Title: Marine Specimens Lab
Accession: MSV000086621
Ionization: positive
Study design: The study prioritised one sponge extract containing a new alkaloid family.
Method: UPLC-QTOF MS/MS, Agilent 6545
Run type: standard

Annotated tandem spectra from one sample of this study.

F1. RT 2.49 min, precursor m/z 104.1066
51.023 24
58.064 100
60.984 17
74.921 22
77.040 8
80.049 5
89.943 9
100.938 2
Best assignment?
Composition C5H14NO+; not identified further. Class: Organonitrogen compounds.
Peak formulas, by exact mass: 58.064 C3H8N+ (C2H6O lost)

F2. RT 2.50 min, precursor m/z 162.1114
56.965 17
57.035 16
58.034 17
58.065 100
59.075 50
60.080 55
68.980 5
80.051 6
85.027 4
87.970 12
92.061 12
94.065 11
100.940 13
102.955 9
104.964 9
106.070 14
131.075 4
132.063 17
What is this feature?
Composition C7H16NO3+; not identified further.
Peak formulas, by exact mass: 94.065 C6H8N+ (CH8O3 lost) | 85.027 C4H5O2+ (C3H11NO lost) | 60.080 C3H10N+ | 58.065 C3H8N+ | 57.035 C3H5O+

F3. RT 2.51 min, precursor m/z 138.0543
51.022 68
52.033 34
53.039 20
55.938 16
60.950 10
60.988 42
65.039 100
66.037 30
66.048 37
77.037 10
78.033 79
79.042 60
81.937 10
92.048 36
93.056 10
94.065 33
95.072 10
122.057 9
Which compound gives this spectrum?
Composition C7H8NO2+; not identified further.
Peak formulas, by exact mass: 94.065 C6H8N+ (CO2 lost) | 92.048 C6H6N+ (CH2O2 lost) | 78.033 C5H4N+ (C2H4O2 lost) | 77.037 C6H5+ (CH3NO2 lost) | 65.039 C5H5+ (C2H3NO2 lost) | 53.039 C4H5+ (C3H3NO2 lost) | 51.022 C4H3+ (C3H5NO2 lost)

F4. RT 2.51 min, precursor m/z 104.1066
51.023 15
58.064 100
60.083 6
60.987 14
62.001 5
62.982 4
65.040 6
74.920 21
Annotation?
Composition C5H14NO+; not identified further.
Peak formulas, by exact mass: 58.064 C3H8N+ (C2H6O lost)

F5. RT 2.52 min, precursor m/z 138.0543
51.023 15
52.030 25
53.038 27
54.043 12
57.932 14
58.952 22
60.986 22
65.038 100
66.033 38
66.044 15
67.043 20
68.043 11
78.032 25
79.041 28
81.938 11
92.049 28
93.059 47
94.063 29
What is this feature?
Composition C7H8NO2+; not identified further.
Peak formulas, by exact mass: 92.049 C6H6N+ (CH2O2 lost) | 78.032 C5H4N+ (C2H4O2 lost) | 66.033 C4H4N+ (C3H4O2 lost) | 65.038 C5H5+ (C2H3NO2 lost) | 53.038 C4H5+ (C3H3NO2 lost) | 51.023 C4H3+ (C3H5NO2 lost)

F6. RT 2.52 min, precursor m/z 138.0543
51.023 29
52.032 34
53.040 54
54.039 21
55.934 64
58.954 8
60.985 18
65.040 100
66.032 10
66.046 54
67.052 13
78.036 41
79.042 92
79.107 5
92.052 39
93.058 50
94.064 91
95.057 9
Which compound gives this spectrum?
Composition C7H8NO2+; not identified further.
Peak formulas, by exact mass: 94.064 C6H8N+ (CO2 lost) | 65.040 C5H5+ (C2H3NO2 lost) | 53.040 C4H5+ (C3H3NO2 lost) | 51.023 C4H3+ (C3H5NO2 lost)

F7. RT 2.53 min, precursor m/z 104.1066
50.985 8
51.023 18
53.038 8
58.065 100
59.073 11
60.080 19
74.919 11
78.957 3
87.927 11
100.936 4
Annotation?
Composition C5H14NO+; not identified further. Class: Organonitrogen compounds.
Peak formulas, by exact mass: 60.080 C3H10N+ (C2H4O lost) | 58.065 C3H8N+ (C2H6O lost) | 53.038 C4H5+ (CH9NO lost)

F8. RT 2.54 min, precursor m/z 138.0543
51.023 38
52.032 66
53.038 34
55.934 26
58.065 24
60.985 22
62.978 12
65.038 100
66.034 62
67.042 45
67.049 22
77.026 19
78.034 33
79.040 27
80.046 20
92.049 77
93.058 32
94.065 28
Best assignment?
Composition C7H8NO2+; not identified further.
Peak formulas, by exact mass: 94.065 C6H8N+ (CO2 lost) | 92.049 C6H6N+ (CH2O2 lost) | 78.034 C5H4N+ (C2H4O2 lost) | 66.034 C4H4N+ (C3H4O2 lost) | 65.038 C5H5+ (C2H3NO2 lost) | 53.038 C4H5+ (C3H3NO2 lost) | 51.023 C4H3+ (C3H5NO2 lost)

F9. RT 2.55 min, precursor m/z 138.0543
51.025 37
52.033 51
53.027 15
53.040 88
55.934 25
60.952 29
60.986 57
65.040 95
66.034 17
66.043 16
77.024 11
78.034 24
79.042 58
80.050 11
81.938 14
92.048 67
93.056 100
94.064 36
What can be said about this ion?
Composition C7H8NO2+; not identified further.
Peak formulas, by exact mass: 94.064 C6H8N+ (CO2 lost) | 92.048 C6H6N+ (CH2O2 lost) | 80.050 C5H6N+ (C2H2O2 lost) | 78.034 C5H4N+ (C2H4O2 lost) | 66.034 C4H4N+ (C3H4O2 lost) | 53.040 C4H5+ (C3H3NO2 lost)

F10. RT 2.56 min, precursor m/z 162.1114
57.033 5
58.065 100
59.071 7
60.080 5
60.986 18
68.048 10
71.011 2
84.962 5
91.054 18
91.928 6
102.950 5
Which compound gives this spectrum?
Composition C7H16NO3+; not identified further.
Peak formulas, by exact mass: 91.054 C7H7+ (H9NO3 lost) | 68.048 C4H6N+ (C3H10O3 lost) | 60.080 C3H10N+ | 58.065 C3H8N+ | 57.033 C3H5O+

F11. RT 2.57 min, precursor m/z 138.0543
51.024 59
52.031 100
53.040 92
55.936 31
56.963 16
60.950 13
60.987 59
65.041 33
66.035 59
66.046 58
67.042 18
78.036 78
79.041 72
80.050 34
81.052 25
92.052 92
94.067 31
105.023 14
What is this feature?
Composition C7H8NO2+; not identified further.
Peak formulas, by exact mass: 80.050 C5H6N+ (C2H2O2 lost) | 66.035 C4H4N+ (C3H4O2 lost) | 53.040 C4H5+ (C3H3NO2 lost) | 51.024 C4H3+ (C3H5NO2 lost)

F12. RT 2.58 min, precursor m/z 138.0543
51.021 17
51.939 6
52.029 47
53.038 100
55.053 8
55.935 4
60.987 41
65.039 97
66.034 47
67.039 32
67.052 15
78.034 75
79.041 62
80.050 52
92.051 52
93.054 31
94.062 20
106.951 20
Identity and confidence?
Composition C7H8NO2+; not identified further.
Peak formulas, by exact mass: 80.050 C5H6N+ (C2H2O2 lost) | 78.034 C5H4N+ (C2H4O2 lost) | 66.034 C4H4N+ (C3H4O2 lost) | 65.039 C5H5+ (C2H3NO2 lost) | 55.053 C4H7+ (C3HNO2 lost) | 53.038 C4H5+ (C3H3NO2 lost) | 51.021 C4H3+ (C3H5NO2 lost)

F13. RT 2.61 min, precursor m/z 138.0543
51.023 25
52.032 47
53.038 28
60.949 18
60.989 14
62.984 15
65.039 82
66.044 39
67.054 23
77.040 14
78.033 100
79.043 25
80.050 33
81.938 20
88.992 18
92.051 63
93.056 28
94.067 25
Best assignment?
Composition C7H8NO2+; not identified further.
Peak formulas, by exact mass: 92.051 C6H6N+ (CH2O2 lost) | 80.050 C5H6N+ (C2H2O2 lost) | 78.033 C5H4N+ (C2H4O2 lost) | 77.040 C6H5+ (CH3NO2 lost) | 67.054 C5H7+ (C2HNO2 lost) | 65.039 C5H5+ (C2H3NO2 lost) | 53.038 C4H5+ (C3H3NO2 lost) | 51.023 C4H3+ (C3H5NO2 lost)

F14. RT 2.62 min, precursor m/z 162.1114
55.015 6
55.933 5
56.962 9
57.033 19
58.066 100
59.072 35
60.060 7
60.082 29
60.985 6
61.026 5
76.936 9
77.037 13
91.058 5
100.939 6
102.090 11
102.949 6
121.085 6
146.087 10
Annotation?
Composition C7H16NO3+; not identified further.
Peak formulas, by exact mass: 121.085 C5H13O3+ (C2H3N lost) | 77.037 C6H5+ (CH11NO3 lost) | 58.066 C3H8N+ | 57.033 C3H5O+

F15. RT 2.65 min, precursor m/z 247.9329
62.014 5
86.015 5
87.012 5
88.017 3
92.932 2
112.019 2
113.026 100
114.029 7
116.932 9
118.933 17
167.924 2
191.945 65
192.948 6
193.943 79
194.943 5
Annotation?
Unassigned.

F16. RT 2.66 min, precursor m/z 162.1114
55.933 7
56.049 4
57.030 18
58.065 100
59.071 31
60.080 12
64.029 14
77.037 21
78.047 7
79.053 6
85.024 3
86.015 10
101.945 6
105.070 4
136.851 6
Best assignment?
Composition C7H16NO3+; not identified further.
Peak formulas, by exact mass: 79.053 C6H7+ (CH9NO3 lost) | 77.037 C6H5+ (CH11NO3 lost) | 60.080 C3H10N+ | 58.065 C3H8N+

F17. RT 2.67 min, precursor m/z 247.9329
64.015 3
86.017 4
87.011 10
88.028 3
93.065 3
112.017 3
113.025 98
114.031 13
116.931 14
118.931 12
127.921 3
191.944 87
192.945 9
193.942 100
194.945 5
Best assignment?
Not annotated.

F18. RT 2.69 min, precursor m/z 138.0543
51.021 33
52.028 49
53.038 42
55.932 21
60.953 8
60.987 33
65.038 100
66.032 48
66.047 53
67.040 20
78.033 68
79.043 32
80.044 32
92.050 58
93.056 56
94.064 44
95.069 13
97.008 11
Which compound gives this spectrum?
Composition C7H8NO2+; not identified further. Class: Pyridines and derivatives.
Peak formulas, by exact mass: 94.064 C6H8N+ (CO2 lost) | 92.050 C6H6N+ (CH2O2 lost) | 78.033 C5H4N+ (C2H4O2 lost) | 66.032 C4H4N+ (C3H4O2 lost) | 65.038 C5H5+ (C2H3NO2 lost) | 53.038 C4H5+ (C3H3NO2 lost)

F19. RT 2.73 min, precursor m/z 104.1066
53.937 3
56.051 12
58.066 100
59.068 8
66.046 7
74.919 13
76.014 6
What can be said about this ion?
Composition C5H14NO+; not identified further. Class: Organonitrogen compounds.
Peak formulas, by exact mass: 58.066 C3H8N+ (C2H6O lost) | 56.051 C3H6N+ (C2H8O lost)

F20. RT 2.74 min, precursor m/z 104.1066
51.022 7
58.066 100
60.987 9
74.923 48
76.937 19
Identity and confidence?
Composition C5H14NO+; not identified further.
Peak formulas, by exact mass: 58.066 C3H8N+ (C2H6O lost)

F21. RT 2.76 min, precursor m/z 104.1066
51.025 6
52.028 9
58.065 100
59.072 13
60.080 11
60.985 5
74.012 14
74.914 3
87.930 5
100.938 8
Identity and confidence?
Composition C5H14NO+; not identified further.
Peak formulas, by exact mass: 60.080 C3H10N+ (C2H4O lost) | 58.065 C3H8N+ (C2H6O lost)

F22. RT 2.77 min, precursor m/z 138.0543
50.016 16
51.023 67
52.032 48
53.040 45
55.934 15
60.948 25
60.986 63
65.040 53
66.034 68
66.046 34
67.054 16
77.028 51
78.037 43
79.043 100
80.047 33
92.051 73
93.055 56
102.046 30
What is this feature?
Composition C7H8NO2+; not identified further.
Peak formulas, by exact mass: 92.051 C6H6N+ (CH2O2 lost) | 67.054 C5H7+ (C2HNO2 lost) | 66.034 C4H4N+ (C3H4O2 lost) | 65.040 C5H5+ (C2H3NO2 lost) | 53.040 C4H5+ (C3H3NO2 lost) | 51.023 C4H3+ (C3H5NO2 lost)

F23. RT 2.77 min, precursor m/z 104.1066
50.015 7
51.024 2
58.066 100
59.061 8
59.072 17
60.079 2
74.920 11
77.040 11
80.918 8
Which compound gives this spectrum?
Composition C5H14NO+; not identified further.
Peak formulas, by exact mass: 58.066 C3H8N+ (C2H6O lost)

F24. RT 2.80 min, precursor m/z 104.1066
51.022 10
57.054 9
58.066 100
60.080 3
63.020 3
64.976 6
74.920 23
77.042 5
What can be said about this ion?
Composition C5H14NO+; not identified further.
Peak formulas, by exact mass: 58.066 C3H8N+ (C2H6O lost)

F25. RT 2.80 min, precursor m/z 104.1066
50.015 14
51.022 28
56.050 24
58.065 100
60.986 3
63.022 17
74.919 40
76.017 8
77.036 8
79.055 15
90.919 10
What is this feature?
Composition C5H14NO+; not identified further.
Peak formulas, by exact mass: 58.065 C3H8N+ (C2H6O lost) | 56.050 C3H6N+ (C2H8O lost)

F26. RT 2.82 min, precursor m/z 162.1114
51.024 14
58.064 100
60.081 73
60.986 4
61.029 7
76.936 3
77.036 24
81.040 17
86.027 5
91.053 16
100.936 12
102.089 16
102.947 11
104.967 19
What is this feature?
Composition C7H16NO3+; not identified further.
Peak formulas, by exact mass: 61.029 C2H5O2+ | 60.081 C3H10N+ | 58.064 C3H8N+ | 51.024 C4H3+

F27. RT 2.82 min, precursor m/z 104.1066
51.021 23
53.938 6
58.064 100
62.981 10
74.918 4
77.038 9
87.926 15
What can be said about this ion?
Composition C5H14NO+; not identified further. Class: Organonitrogen compounds.
Peak formulas, by exact mass: 58.064 C3H8N+ (C2H6O lost)

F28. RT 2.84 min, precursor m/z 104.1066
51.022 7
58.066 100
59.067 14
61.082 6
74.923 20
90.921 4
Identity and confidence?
Composition C5H14NO+; not identified further.
Peak formulas, by exact mass: 58.066 C3H8N+ (C2H6O lost)

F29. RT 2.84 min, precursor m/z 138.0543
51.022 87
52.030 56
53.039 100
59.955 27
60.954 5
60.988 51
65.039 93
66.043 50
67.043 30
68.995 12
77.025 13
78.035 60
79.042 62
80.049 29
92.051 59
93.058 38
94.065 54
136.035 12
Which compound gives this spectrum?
Composition C7H8NO2+; not identified further.
Peak formulas, by exact mass: 94.065 C6H8N+ (CO2 lost) | 80.049 C5H6N+ (C2H2O2 lost) | 78.035 C5H4N+ (C2H4O2 lost) | 65.039 C5H5+ (C2H3NO2 lost) | 53.039 C4H5+ (C3H3NO2 lost) | 51.022 C4H3+ (C3H5NO2 lost)
